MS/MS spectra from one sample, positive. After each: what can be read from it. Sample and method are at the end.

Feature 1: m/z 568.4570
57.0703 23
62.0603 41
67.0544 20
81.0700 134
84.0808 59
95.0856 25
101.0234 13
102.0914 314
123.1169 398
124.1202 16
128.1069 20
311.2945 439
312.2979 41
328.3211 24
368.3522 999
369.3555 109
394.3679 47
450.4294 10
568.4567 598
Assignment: The ion is C33H62NO6+. Class: Fatty Acyls. Observed at 484 s.

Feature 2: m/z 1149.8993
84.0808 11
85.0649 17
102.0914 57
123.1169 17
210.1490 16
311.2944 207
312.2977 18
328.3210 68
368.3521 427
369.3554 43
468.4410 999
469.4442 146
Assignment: No confident match or formula. Observed at 485 s.

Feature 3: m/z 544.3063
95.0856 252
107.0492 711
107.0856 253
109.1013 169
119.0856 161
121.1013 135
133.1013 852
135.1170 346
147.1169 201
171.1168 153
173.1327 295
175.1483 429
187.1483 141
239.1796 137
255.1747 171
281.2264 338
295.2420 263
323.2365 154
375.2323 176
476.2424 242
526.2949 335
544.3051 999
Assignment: The ion is C34H42NO5+. Observed at 485 s.

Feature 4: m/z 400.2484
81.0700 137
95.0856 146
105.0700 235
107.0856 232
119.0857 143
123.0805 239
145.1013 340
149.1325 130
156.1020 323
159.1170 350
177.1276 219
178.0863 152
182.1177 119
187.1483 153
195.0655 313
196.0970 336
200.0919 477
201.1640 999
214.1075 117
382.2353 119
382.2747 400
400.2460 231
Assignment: Ion C24H34NO4+, likely [M+H]+ of C24H33NO4; structure open. Observed at 485 s.
Possible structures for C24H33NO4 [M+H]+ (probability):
CC=CC=CC1C=CC2CC(C)CCC2C1(C)C(=O)C1C(=O)NC(C(C)O)C1=O, p=17%
CC=CC=CC1C=CC2CC(C)CCC2C1(C)C(=O)C1=C(O)C(CO)N(C)C1=O (in silico), p=7%
other, p=76%

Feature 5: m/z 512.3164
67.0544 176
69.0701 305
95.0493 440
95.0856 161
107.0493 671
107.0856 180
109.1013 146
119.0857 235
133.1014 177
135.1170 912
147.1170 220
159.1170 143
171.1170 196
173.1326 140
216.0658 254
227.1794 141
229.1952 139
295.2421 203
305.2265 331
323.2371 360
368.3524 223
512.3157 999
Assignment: The ion is C34H42NO3+. This ion alone may not settle the call. Observed at 485 s.

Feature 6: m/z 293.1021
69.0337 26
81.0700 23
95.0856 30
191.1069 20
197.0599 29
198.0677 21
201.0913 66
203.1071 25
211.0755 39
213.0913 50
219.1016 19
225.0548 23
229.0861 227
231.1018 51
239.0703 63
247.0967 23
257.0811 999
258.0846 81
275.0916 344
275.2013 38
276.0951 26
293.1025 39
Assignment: C15H16O6, [M+H]+: Altenuene or an isomer (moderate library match). COc1cc(O)c2c(c1)C1=CC(O)C(O)CC1(C)OC2=O. Belongs to Benzopyrans. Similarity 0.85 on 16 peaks. Observed at 486 s.

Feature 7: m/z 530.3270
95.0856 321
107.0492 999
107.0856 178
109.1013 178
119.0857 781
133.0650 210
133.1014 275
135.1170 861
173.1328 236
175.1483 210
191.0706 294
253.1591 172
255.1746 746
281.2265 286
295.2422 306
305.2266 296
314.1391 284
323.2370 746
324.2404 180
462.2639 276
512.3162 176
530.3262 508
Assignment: The ion is C34H44NO4+. Observed at 487 s.

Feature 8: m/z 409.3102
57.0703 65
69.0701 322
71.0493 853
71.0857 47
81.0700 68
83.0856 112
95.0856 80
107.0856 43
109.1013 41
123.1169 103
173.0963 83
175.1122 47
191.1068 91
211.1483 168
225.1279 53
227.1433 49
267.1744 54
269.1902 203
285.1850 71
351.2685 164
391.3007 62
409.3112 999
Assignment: The ion is C28H41O2+. Class: Steroids and steroid derivatives. Observed at 487 s.

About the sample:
Source: Alternaria
Instrument: Q Exactive
Run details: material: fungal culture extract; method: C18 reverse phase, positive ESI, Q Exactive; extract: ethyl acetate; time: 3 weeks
Title: Chemical and Genetic Fungal Diversity
